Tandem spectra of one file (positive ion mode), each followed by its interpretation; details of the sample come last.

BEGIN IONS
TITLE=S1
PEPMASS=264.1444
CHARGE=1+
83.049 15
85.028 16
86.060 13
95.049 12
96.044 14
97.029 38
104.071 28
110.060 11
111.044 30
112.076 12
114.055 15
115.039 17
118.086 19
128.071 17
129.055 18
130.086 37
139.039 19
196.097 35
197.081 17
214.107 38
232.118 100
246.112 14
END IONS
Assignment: Composition C11H22NO6+; not identified further. RT = 59 s.
Peak formulas, by exact mass: 83.049: C5H7O+; 85.028: C4H5O2+; 86.060: C4H8NO+; 95.049: C6H7O+; 96.044: C5H6NO+; 97.029: C5H5O2+; 104.071: C4H10NO2+; 110.060: C6H8NO+; 111.044: C6H7O2+; 112.076: C6H10NO+; 114.055: C5H8NO2+; 115.039: C5H7O3+; 118.086: C5H12NO2+; 128.071: C6H10NO2+; 129.055: C6H9O3+; 130.086: C6H12NO2+; 139.039: C7H7O3+; 196.097: C10H14NO3+ (CH8O3 lost); 197.081: C10H13O4+ (CH9NO2 lost); 214.107: C10H16NO4+ (CH6O2 lost); 232.118: C10H18NO5+ (CH4O lost)

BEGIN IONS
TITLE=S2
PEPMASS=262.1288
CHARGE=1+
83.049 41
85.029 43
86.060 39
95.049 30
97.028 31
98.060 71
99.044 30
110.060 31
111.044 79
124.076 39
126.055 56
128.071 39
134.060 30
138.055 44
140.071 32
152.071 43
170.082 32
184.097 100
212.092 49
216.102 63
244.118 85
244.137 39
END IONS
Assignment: Composition C11H20NO6+; not identified further. RT = 62 s.
Peak formulas, by exact mass: 83.049: C5H7O+; 85.029: C4H5O2+; 86.060: C4H8NO+; 95.049: C6H7O+; 97.028: C5H5O2+; 98.060: C5H8NO+; 99.044: C5H7O2+; 110.060: C6H8NO+; 111.044: C6H7O2+; 124.076: C7H10NO+; 126.055: C6H8NO2+; 128.071: C6H10NO2+; 134.060: C8H8NO+; 138.055: C7H8NO2+; 140.071: C7H10NO2+; 152.071: C8H10NO2+; 170.082: C8H12NO3+ (C3H8O3 lost); 184.097: C9H14NO3+ (C2H6O3 lost); 212.092: C10H14NO4+ (CH6O2 lost); 244.118: C11H18NO5+ (H2O lost)

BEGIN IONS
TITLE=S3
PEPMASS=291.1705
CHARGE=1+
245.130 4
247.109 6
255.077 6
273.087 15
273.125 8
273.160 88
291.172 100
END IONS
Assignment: Likely formula C16H22N2O3 ([M+H]+, ion C16H23N2O3+). RT = 118 s.
Peak formulas, by exact mass: 247.109: C13H15N2O3+ (C3H8 lost); 273.160: C16H21N2O2+ (H2O lost); 291.172: C16H23N2O3+ precursor
Structure candidates for C16H22N2O3 [M+H]+, most likely first: Procaterol, CCC(NC(C)C)C(O)c1ccc(O)c2nc(O)ccc12: 0.13; none of these: 0.87

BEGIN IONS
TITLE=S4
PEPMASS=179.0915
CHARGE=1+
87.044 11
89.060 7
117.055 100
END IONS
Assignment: Likely formula C7H14O5 ([M+H]+, ion C7H15O5+). RT = 127 s.
Peak formulas, by exact mass: 87.044: C4H7O2+ (C3H8O3 lost); 89.060: C4H9O2+ (C3H6O3 lost); 117.055: C5H9O3+ (C2H6O2 lost)
Structure candidates for C7H14O5 [M+H]+, most likely first: 2-(2-hydroxyethoxy)ethyl 2-methoxyacetate, COCC(=O)OCCOCCO: 0.17; none of these: 0.83

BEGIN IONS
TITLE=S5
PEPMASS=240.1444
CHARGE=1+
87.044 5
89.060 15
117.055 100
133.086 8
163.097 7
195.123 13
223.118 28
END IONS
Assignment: Composition C9H22NO6+; not identified further. Likely class: Carboxylic acids and derivatives. RT = 161 s.
Peak formulas, by exact mass: 87.044: C4H7O2+; 89.060: C4H9O2+; 117.055: C5H9O3+; 133.086: C6H13O3+; 163.097: C7H15O4+ (C2H7NO2 lost); 195.123: C8H19O5+ (CH3NO lost); 223.118: C9H19O6+ (NH3 lost)

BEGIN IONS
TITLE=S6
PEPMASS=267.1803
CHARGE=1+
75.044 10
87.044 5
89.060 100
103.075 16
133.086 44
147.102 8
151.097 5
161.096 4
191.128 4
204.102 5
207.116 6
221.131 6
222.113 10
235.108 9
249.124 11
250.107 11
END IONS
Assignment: Likely formula C12H26O6 ([M+H]+, ion C12H27O6+). Likely class: Organooxygen compounds. RT = 206 s.
Peak formulas, by exact mass: 75.044: C3H7O2+; 87.044: C4H7O2+; 89.060: C4H9O2+; 103.075: C5H11O2+; 133.086: C6H13O3+; 147.102: C7H15O3+; 151.097: C6H15O4+; 191.128: C9H19O4+ (C3H8O2 lost)

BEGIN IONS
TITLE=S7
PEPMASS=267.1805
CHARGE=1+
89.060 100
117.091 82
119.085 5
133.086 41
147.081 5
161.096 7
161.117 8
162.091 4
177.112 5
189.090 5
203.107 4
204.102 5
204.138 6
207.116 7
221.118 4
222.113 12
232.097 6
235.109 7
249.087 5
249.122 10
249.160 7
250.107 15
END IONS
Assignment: Likely formula C12H26O6 ([M+H]+, ion C12H27O6+). RT = 230 s.
Peak formulas, by exact mass: 89.060: C4H9O2+; 117.091: C6H13O2+; 119.085: C9H11+; 133.086: C6H13O3+; 161.117: C8H17O3+; 177.112: C8H17O4+ (C4H10O2 lost)
Structure candidates for C12H26O6 [M+H]+, most likely first: 3,6,9,12,15-Pentaoxaheptadecan-1-ol, CCOCCOCCOCCOCCOCCO: 0.16; none of these: 0.84

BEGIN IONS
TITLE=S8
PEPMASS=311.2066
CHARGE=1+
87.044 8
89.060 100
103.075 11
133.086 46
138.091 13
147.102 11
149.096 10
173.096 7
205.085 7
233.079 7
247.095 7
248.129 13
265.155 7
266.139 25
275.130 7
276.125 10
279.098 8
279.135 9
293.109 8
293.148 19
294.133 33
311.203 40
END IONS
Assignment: Likely formula C14H30O7 ([M+H]+, ion C14H31O7+). RT = 231 s.
Peak formulas, by exact mass: 87.044: C4H7O2+; 89.060: C4H9O2+; 103.075: C5H11O2+; 133.086: C6H13O3+; 147.102: C7H15O3+; 149.096: C10H13O+
Structure candidates for C14H30O7 [M+H]+, most likely first: CCC(CO)(CO)COCCOCCOCCOCCO: 0.22; none of these: 0.78

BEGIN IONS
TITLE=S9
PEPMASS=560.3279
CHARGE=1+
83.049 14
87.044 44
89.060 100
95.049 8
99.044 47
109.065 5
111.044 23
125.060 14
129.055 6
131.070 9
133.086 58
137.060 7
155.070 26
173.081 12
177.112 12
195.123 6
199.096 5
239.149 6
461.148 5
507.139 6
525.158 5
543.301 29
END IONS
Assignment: Likely formula C24H46O13 ([M+NH4]+, ion C24H50NO13+). RT = 246 s.
Peak formulas, by exact mass: 83.049: C5H7O+; 87.044: C4H7O2+; 89.060: C4H9O2+; 95.049: C6H7O+; 99.044: C5H7O2+; 109.065: C7H9O+; 111.044: C6H7O2+; 125.060: C7H9O2+; 129.055: C6H9O3+; 131.070: C6H11O3+; 133.086: C6H13O3+; 137.060: C8H9O2+; 155.070: C8H11O3+; 173.081: C8H13O4+; 177.112: C8H17O4+; 195.123: C8H19O5+; 199.096: C10H15O4+; 239.149: C10H23O6+; 543.301: C24H47O13+ (NH3 lost)

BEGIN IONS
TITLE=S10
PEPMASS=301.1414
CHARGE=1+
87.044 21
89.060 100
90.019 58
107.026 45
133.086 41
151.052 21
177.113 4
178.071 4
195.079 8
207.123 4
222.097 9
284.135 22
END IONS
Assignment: Likely formula C12H25ClO6 ([M+H]+, ion C12H26ClO6+). RT = 261 s.
Peak formulas, by exact mass: 87.044: C4H7O2+; 89.060: C4H9O2+; 107.026: C4H8ClO+; 133.086: C6H13O3+; 151.052: C6H12ClO2+; 177.113: C8H17O4+; 195.079: C8H16ClO3+; 207.123: C9H19O5+ (C3H7ClO lost)
Structure candidates for C12H25ClO6 [M+H]+, most likely first: OCCOCCOCCOCCOCCOCCCl: 0.48; none of these: 0.52

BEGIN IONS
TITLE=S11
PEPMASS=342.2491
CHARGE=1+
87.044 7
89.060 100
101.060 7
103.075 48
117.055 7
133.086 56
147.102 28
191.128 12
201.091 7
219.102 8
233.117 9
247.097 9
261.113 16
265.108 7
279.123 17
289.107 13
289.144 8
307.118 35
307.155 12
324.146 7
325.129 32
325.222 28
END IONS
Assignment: Likely formula C15H32O7 ([M+NH4]+, ion C15H36NO7+). RT = 263 s.
Peak formulas, by exact mass: 87.044: C4H7O2+; 89.060: C4H9O2+; 101.060: C5H9O2+; 103.075: C5H11O2+; 117.055: C5H9O3+; 133.086: C6H13O3+; 147.102: C7H15O3+; 325.222: C15H33O7+ (NH3 lost)

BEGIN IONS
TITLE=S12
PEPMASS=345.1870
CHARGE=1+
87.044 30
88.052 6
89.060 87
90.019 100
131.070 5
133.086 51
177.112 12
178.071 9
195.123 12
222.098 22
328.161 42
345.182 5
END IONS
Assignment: Likely formula C12H25NO9 ([M+NH4]+, ion C12H29N2O9+). RT = 284 s.
Peak formulas, by exact mass: 87.044: C4H7O2+; 89.060: C4H9O2+; 90.019: C2H4NO3+; 131.070: C6H11O3+; 133.086: C6H13O3+; 177.112: C8H17O4+; 178.071: C6H12NO5+; 195.123: C8H19O5+; 328.161: C12H26NO9+ (NH3 lost)
Structure candidates for C12H25NO9 [M+NH4]+, most likely first: O=[N+]([O-])OCCOCCOCCOCCOCCOCCO (in silico): 0.12; none of these: 0.88

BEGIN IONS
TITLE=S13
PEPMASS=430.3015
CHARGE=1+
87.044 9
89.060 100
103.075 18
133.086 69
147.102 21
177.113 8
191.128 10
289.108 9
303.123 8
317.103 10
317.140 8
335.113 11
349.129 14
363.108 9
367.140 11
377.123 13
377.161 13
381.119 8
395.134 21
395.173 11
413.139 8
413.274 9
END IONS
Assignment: Likely formula C19H40O9 ([M+NH4]+, ion C19H44NO9+). Likely class: Organooxygen compounds. RT = 287 s.
Peak formulas, by exact mass: 87.044: C4H7O2+; 89.060: C4H9O2+; 103.075: C5H11O2+; 133.086: C6H13O3+; 147.102: C7H15O3+; 177.113: C8H17O4+; 191.128: C9H19O4+; 413.274: C19H41O9+ (NH3 lost)

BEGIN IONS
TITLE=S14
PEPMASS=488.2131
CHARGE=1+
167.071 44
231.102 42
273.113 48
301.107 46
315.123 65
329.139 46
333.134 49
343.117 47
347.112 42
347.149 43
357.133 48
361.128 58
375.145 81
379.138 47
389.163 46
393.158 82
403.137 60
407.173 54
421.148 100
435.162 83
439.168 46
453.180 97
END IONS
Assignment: Likely formula C22H30O11 ([M+NH4]+, ion C22H34NO11+). RT = 349 s.
Peak formulas, by exact mass: 167.071: C9H11O3+; 231.102: C14H15O3+; 329.139: C19H21O5+; 343.117: C19H19O6+; 347.149: C19H23O6+; 357.133: C20H21O6+; 361.128: C19H21O7+; 375.145: C20H23O7+; 379.138: C19H23O8+; 421.148: C21H25O9+ (CH9NO2 lost)

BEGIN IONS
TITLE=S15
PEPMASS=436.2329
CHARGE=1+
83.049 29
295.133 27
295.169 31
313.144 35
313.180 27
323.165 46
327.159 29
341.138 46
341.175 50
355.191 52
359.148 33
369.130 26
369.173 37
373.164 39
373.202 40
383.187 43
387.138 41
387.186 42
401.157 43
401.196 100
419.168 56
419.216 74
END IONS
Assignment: Likely formula C23H30O7 ([M+NH4]+, ion C23H34NO7+). RT = 468 s.
Peak formulas, by exact mass: 83.049: C5H7O+; 295.169: C20H23O2+; 313.180: C20H25O3+; 323.165: C21H23O3+; 327.159: C20H23O4+; 341.138: C20H21O5+ (C3H13NO2 lost); 341.175: C21H25O4+ (C2H9NO3 lost); 355.191: C22H27O4+ (CH7NO3 lost); 359.148: C20H23O6+ (C3H11NO lost); 373.164: C21H25O6+ (C2H9NO lost); 373.202: C22H29O5+ (CH5NO2 lost); 383.187: C23H27O5+ (2 H2O + NH3 lost); 401.196: C23H29O6+ (H2O + NH3 lost)

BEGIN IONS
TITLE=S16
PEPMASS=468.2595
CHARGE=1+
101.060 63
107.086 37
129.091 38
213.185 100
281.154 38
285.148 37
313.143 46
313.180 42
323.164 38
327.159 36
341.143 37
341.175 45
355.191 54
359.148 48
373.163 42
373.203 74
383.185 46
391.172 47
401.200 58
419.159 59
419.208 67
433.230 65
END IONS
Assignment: Composition C24H38NO8+; not identified further. RT = 532 s.
Peak formulas, by exact mass: 101.060: C5H9O2+; 107.086: C8H11+; 129.091: C7H13O2+; 213.185: C13H25O2+; 323.164: C21H23O3+; 341.175: C21H25O4+; 355.191: C22H27O4+; 383.185: C23H27O5+ (CH11NO3 lost); 419.208: C23H31O7+ (CH7NO lost)

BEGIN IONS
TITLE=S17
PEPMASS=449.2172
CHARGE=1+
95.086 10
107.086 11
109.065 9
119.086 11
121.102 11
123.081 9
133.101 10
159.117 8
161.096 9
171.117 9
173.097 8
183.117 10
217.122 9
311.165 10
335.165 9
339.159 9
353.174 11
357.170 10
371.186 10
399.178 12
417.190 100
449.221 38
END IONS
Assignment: Likely formula C24H32O8 ([M+H]+, ion C24H33O8+). RT = 561 s.
Peak formulas, by exact mass: 95.086: C7H11+; 107.086: C8H11+; 109.065: C7H9O+; 119.086: C9H11+; 121.102: C9H13+; 123.081: C8H11O+; 133.101: C10H13+; 159.117: C12H15+; 161.096: C11H13O+; 171.117: C13H15+; 173.097: C12H13O+; 183.117: C14H15+; 217.122: C14H17O2+; 311.165: C20H23O3+; 335.165: C22H23O3+; 339.159: C21H23O4+; 353.174: C22H25O4+ (C2H8O4 lost); 357.170: C21H25O5+ (C3H8O3 lost); 371.186: C22H27O5+ (C2H6O3 lost); 417.190: C23H29O7+ (CH4O lost); 449.221: C24H33O8+ precursor

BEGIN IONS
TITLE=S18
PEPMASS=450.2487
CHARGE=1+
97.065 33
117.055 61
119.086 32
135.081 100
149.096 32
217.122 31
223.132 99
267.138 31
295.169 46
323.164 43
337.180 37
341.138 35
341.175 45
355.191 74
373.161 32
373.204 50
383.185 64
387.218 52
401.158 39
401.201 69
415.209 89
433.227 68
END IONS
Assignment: Likely formula C24H32O7 ([M+NH4]+, ion C24H36NO7+). RT = 562 s.
Peak formulas, by exact mass: 97.065: C6H9O+; 117.055: C5H9O3+; 119.086: C9H11+; 135.081: C9H11O+; 149.096: C10H13O+; 217.122: C14H17O2+; 323.164: C21H23O3+; 337.180: C22H25O3+; 341.175: C21H25O4+; 355.191: C22H27O4+ (C2H9NO3 lost); 383.185: C23H27O5+ (CH9NO2 lost); 387.218: C23H31O5+ (CH5NO2 lost)

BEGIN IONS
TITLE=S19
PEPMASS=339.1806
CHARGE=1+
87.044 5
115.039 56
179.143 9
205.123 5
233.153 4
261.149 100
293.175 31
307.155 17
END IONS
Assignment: Composition C18H27O6+; not identified further. RT = 563 s.
Peak formulas, by exact mass: 87.044: C4H7O2+; 115.039: C5H7O3+; 179.143: C12H19O+; 205.123: C13H17O2+; 233.153: C15H21O2+; 261.149: C16H21O3+ (C2H6O3 lost); 293.175: C17H25O4+ (CH2O2 lost); 307.155: C17H23O5+ (CH4O lost)

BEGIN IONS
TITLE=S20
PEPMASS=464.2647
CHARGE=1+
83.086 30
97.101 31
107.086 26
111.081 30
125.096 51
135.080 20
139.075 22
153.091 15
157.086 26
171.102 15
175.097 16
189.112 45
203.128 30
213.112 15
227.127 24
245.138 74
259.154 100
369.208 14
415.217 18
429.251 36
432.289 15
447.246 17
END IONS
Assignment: Composition C25H38NO7+; not identified further. RT = 580 s.
Peak formulas, by exact mass: 83.086: C6H11+; 97.101: C7H13+; 107.086: C8H11+; 111.081: C7H11O+; 125.096: C8H13O+; 135.080: C9H11O+; 139.075: C8H11O2+; 153.091: C9H13O2+; 157.086: C8H13O3+; 171.102: C9H15O3+; 175.097: C8H15O4+; 189.112: C9H17O4+; 203.128: C10H19O4+; 213.112: C11H17O4+; 227.127: C12H19O4+; 245.138: C12H21O5+; 259.154: C13H23O5+; 369.208: C23H29O4+ (C2H9NO3 lost); 429.251: C25H35NO5+•

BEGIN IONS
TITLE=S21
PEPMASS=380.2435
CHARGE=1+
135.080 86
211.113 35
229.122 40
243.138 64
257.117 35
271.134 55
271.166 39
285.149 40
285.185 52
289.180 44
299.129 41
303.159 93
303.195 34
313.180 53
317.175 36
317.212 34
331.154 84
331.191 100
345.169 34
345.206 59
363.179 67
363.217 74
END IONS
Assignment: Likely formula C21H30O5 ([M+NH4]+, ion C21H34NO5+). RT = 587 s.
Peak formulas, by exact mass: 135.080: C9H11O+; 285.149: C18H21O3+ (C3H13NO2 lost); 285.185: C19H25O2+ (C2H9NO3 lost); 289.180: C18H25O3+ (C3H9NO2 lost); 303.159: C18H23O4+ (C3H11NO lost); 303.195: C19H27O3+ (C2H7NO2 lost); 313.180: C20H25O3+ (CH9NO2 lost); 317.175: C19H25O4+ (C2H9NO lost); 317.212: C20H29O3+ (CH5NO2 lost); 331.191: C20H27O4+ (CH7NO lost); 345.206: C21H29O4+ (H2O + NH3 lost); 363.217: C21H31O5+ (NH3 lost)

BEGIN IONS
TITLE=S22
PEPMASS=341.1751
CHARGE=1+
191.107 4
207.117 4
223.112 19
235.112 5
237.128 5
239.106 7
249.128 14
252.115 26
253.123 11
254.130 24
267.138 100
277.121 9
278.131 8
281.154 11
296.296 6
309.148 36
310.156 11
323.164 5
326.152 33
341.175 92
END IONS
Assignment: Composition C21H25O4+; not identified further. RT = 589 s.
Peak formulas, by exact mass: 191.107: C12H15O2+; 207.117: C16H15+; 223.112: C16H15O+; 235.112: C17H15O+; 237.128: C17H17O+; 239.106: C16H15O2+; 249.128: C18H17O+ (C3H8O3 lost); 252.115: C17H16O2+•; 253.123: C17H17O2+ (C4H8O2 lost); 254.130: C17H18O2+•; 267.138: C18H19O2+ (C3H6O2 lost); 281.154: C19H21O2+ (C2H4O2 lost); 309.148: C20H21O3+ (CH4O lost); 310.156: C20H22O3+•; 323.164: C21H23O3+ (H2O lost); 326.152: C20H22O4+•; 341.175: C21H25O4+ precursor

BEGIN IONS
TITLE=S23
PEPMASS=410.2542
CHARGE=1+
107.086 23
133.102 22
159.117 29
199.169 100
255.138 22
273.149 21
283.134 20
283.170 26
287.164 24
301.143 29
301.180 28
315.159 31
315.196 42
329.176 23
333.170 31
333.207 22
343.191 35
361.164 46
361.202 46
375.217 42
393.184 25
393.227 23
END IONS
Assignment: Likely formula C22H32O6 ([M+NH4]+, ion C22H36NO6+). RT = 589 s.
Peak formulas, by exact mass: 107.086: C8H11+; 133.102: C10H13+; 159.117: C12H15+; 199.169: C12H23O2+; 283.170: C19H23O2+; 301.180: C19H25O3+; 315.159: C19H23O4+ (C3H13NO2 lost); 315.196: C20H27O3+ (C2H9NO3 lost); 329.176: C20H25O4+ (C2H11NO2 lost); 333.170: C19H25O5+ (C3H11NO lost); 333.207: C20H29O4+ (C2H7NO2 lost); 343.191: C21H27O4+ (CH9NO2 lost); 361.202: C21H29O5+ (CH7NO lost); 375.217: C22H31O5+ (H2O + NH3 lost); 393.227: C22H33O6+ (NH3 lost)

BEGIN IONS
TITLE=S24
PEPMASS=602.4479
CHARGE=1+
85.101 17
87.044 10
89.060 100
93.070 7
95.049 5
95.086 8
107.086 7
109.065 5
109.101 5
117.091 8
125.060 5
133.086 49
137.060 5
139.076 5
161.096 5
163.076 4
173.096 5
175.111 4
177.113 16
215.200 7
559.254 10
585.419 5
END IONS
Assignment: Likely formula C29H60O11 ([M+NH4]+, ion C29H64NO11+). Likely class: Organooxygen compounds. RT = 592 s.
Peak formulas, by exact mass: 85.101: C6H13+; 87.044: C4H7O2+; 89.060: C4H9O2+; 93.070: C7H9+; 95.049: C6H7O+; 95.086: C7H11+; 107.086: C8H11+; 109.065: C7H9O+; 109.101: C8H13+; 117.091: C6H13O2+; 125.060: C7H9O2+; 133.086: C6H13O3+; 137.060: C8H9O2+; 139.076: C8H11O2+; 161.096: C11H13O+; 163.076: C10H11O2+; 173.096: C12H13O+; 175.111: C12H15O+; 177.113: C8H17O4+; 215.200: C13H27O2+
Structure candidates for C29H60O11 [M+NH4]+, most likely first: CCCCCCCCCOCCOCCOCCOCCOCCOCCOCCOCCOCCOCCO: 0.27; none of these: 0.73

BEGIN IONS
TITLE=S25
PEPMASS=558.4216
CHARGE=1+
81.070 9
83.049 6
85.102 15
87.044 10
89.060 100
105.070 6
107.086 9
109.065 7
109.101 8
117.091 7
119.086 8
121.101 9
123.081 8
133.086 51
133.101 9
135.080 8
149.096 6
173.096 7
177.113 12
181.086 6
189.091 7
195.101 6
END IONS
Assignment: Likely formula C27H56O10 ([M+NH4]+, ion C27H60NO10+). RT = 593 s.
Peak formulas, by exact mass: 81.070: C6H9+; 83.049: C5H7O+; 85.102: C6H13+; 87.044: C4H7O2+; 89.060: C4H9O2+; 105.070: C8H9+; 107.086: C8H11+; 109.065: C7H9O+; 109.101: C8H13+; 117.091: C6H13O2+; 119.086: C9H11+; 121.101: C9H13+; 123.081: C8H11O+; 133.086: C6H13O3+; 133.101: C10H13+; 135.080: C9H11O+; 149.096: C10H13O+; 173.096: C12H13O+; 177.113: C8H17O4+; 181.086: C10H13O3+; 189.091: C12H13O2+; 195.101: C11H15O3+
Structure candidates for C27H56O10 [M+NH4]+, most likely first: CCCCCCCCCOCCOCCOCCOCCOCCOCCOCCOCCOCCO: 0.19; none of these: 0.81

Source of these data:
Source given for the study: Ocean Environmental Samples
Instrument: Q Exactive
Run details: method: Q Exactive LC-MS
Dataset: 220420 PlumesBlooms EnvMetabOrbi
Repository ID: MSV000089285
